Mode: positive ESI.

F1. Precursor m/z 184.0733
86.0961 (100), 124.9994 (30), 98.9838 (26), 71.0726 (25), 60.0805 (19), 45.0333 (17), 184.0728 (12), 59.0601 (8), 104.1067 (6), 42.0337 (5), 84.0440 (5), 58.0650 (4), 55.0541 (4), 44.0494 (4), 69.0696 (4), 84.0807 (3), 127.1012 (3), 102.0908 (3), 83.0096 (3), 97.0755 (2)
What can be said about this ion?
Assigned ions: 124.9994 C2H6O4P+, 98.9838 H4O4P+, 86.0961 C5H12N+, 60.0805 C3H10N+. Ion formula C5H15NO4P+; adduct and structure open. Possibly formed in the source. tR 283 s. Energy setting: 35.

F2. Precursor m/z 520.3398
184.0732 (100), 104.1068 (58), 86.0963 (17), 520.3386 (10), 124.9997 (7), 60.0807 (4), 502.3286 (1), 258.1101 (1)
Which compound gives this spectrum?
LPC 18:2, C26H50NO7P, [M+H]+; lysophosphatidylcholine by its class-specific fragments. Double-bond position and branching are not determined. tR 284 s. Energy setting: 35.

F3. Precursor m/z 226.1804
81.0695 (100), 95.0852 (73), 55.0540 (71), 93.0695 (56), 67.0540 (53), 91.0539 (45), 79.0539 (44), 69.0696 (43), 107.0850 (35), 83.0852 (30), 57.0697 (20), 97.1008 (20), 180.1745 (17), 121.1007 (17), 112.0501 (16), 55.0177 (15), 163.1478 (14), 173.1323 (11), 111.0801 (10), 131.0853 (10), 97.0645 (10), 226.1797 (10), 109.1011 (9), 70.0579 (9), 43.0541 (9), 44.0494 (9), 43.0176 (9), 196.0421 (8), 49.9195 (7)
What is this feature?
Ion formula C13H24NO2+; adduct and structure open. tR 284 s. Energy setting: 35.

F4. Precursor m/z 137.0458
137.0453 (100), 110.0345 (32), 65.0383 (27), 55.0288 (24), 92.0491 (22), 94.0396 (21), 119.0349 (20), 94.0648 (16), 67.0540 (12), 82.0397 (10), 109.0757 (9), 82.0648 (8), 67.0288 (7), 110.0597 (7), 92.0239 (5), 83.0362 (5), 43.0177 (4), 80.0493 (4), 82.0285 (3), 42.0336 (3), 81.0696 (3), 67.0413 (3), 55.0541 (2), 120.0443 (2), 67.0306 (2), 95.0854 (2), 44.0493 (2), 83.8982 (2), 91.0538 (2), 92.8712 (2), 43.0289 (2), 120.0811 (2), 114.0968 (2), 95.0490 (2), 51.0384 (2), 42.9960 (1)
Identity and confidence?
Likely formula C5H4N4O ([M+H]+, ion C5H5N4O+). Likely class: Imidazopyrimidines. tR 287 s. Energy setting: 35.
Chance of each structure for C5H4N4O [M+H]+: 0.45 Hypoxanthine, Oc1ncnc2nc[nH]c12 | 0.13 Allopurinol, Oc1ncnc2n[nH]cc12 | 0.09 3H-[1,2,4]triazolo[1,5-c]pyrimidin-7-one, O=c1cc2nc[nH]n2cn1 | 0.08 8H-purin-2-ol, Oc1ncc2c(n1)=NCN=2 | 0.25 something else

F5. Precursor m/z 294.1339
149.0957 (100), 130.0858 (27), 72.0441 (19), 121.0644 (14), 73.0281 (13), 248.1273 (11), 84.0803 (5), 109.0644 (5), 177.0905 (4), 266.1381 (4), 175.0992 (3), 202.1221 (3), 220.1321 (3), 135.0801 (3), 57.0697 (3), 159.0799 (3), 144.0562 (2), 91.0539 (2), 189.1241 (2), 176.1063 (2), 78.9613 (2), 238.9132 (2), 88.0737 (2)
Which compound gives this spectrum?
Main product ions: 149.0957 C10H13O+, 130.0858 C6H12NO2+, 121.0644 C8H9O+, 72.0441 C3H6NO+. Likely formula C15H19NO5 ([M+H]+, ion C15H20NO5+). tR 283 s. Energy setting: 35.

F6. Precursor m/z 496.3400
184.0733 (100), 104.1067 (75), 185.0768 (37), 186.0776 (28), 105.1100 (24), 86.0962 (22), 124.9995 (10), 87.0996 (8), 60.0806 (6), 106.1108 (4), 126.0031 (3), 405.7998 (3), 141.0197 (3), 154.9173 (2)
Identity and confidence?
Peaks explained: 184.0733 C5H15NO4P+, 124.9995 C2H6O4P+, 104.1067 C5H14NO+, 86.0962 C5H12N+. [M+H]+ of LPC 16:0, C24H50NO7P (rule-based lipid annotation). tR 287 s. Energy setting: 35.

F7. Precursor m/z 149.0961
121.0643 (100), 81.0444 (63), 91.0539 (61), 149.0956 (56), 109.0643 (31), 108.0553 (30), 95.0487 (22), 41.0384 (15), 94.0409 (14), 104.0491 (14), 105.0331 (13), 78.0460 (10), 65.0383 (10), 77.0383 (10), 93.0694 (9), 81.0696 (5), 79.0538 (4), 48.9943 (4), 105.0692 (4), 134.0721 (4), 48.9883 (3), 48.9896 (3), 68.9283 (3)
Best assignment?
Ion formula C10H13O+; adduct and structure open. tR 286 s. Energy setting: 35.

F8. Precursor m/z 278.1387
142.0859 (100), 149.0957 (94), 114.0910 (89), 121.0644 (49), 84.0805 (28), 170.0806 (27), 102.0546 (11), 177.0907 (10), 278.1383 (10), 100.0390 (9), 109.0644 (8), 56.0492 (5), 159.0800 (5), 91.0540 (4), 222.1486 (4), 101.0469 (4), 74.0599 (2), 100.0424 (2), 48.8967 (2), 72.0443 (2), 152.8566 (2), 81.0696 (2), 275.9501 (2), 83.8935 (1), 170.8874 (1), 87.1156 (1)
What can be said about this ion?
Main product ions: 149.0957 C10H13O+, 142.0859 C7H12NO2+, 114.0910 C6H12NO+. Likely formula C15H19NO4 ([M+H]+, ion C15H20NO4+). Likely class: Carboxylic acids and derivatives. tR 286 s. Energy setting: 35.

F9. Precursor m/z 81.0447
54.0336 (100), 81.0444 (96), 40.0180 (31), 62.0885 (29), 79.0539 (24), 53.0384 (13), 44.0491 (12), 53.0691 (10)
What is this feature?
Ion formula C4H5N2+; adduct and structure open. Possibly formed in the source. tR 283 s. Energy setting: 35.

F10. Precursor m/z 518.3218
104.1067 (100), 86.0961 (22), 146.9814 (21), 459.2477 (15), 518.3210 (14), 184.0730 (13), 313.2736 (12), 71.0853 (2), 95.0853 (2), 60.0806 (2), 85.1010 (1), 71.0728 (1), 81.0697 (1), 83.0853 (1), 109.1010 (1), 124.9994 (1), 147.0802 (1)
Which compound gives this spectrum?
Peaks explained: 146.9814 C2H5NaO4P+, 104.1067 C5H14NO+, 86.0961 C5H12N+. C24H50NO7P, seen as [M+Na]+: LPC 16:0. Class: lysophosphatidylcholine. tR 287 s. Energy setting: 35.

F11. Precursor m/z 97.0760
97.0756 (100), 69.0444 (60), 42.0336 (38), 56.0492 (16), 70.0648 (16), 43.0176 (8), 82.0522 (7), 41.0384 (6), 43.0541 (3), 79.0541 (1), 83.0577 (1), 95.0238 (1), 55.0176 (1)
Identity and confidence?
Fragment formulas: 70.0648 C4H8N+, 69.0444 C3H5N2+, 56.0492 C3H6N+, 43.0541 C3H7+, 42.0336 C2H4N+, 41.0384 C3H5+. Likely formula C5H8N2 ([M+H]+, ion C5H9N2+). tR 283 s. Energy setting: 35.

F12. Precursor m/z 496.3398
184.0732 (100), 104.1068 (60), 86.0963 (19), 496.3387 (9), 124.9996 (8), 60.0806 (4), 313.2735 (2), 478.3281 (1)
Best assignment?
Fragment formulas: 184.0732 C5H15NO4P+, 104.1068 C5H14NO+. Lipid: LPC 16:0 (C24H50NO7P, [M+H]+). tR 286 s. Energy setting: 35.

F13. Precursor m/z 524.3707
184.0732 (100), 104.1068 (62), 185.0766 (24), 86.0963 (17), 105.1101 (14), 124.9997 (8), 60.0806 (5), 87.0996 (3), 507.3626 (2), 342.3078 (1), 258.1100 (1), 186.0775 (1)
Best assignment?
Fragments: 184.0732 C5H15NO4P+, 124.9997 C2H6O4P+, 104.1068 C5H14NO+, 86.0963 C5H12N+. Level 3: LPC 18:0 | C26H54NO7P | [M+H]+. tR 285 s. Energy setting: 35.

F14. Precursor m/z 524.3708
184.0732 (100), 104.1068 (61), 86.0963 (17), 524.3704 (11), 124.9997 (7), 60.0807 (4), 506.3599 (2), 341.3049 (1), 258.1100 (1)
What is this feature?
Main product ions: 184.0732 C5H15NO4P+, 104.1068 C5H14NO+. Level 3: LPC 18:0 | C26H54NO7P | [M+H]+. tR 284 s. Energy setting: 35.

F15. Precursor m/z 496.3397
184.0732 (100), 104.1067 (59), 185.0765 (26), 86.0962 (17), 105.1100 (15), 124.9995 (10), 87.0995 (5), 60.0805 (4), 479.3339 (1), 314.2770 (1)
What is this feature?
Lipid: LPC 16:0 (C24H50NO7P, [M+H]+). tR 286 s. Energy setting: 35.

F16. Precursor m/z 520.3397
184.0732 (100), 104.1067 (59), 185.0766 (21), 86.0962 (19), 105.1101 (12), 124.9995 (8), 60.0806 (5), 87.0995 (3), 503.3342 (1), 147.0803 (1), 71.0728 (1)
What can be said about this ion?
Lipid: LPC 18:2 (C26H50NO7P, [M+H]+). tR 285 s. Energy setting: 35.

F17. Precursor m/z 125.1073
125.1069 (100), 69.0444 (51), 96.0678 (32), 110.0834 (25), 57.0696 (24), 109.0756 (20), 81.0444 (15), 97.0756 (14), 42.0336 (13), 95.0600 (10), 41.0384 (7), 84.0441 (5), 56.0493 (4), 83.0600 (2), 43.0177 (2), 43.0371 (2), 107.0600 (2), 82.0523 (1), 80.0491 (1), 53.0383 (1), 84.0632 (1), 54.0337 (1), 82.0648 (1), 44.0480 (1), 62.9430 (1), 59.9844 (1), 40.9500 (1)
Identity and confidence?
Ion formula C7H13N2+; adduct and structure open. Likely class: Azoles. tR 287 s. Energy setting: 35.

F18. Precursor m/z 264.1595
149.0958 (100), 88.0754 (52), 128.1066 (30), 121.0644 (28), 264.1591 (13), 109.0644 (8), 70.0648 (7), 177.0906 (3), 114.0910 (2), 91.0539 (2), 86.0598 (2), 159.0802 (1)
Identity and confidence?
Likely formula C15H21NO3 ([M+H]+, ion C15H22NO3+). Likely class: Organooxygen compounds. tR 285 s. Energy setting: 35.
Chance of each structure for C15H21NO3 [M+H]+: 0.49 1-(4-methoxyphenyl)-2-methyl-2-morpholin-4-ylpropan-1-one, COc1ccc(C(=O)C(C)(C)N2CCOCC2)cc1 | 0.26 1-(3-methoxyphenyl)-2-methyl-2-morpholin-4-ylpropan-1-one, COc1cccc(C(=O)C(C)(C)N2CCOCC2)c1 | 0.25 something else

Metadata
Species: Homo sapiens
Acquired on: Thermo Orbitrap Fusion Lumos Tribrid
Time: day 28 after CAR T infusion
Treatment: CD19 CAR T cell therapy
Material: bone marrow serum
Clinical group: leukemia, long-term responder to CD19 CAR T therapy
Method: HILIC positive
Sample metadata: sample source: Bone marrow serum
Data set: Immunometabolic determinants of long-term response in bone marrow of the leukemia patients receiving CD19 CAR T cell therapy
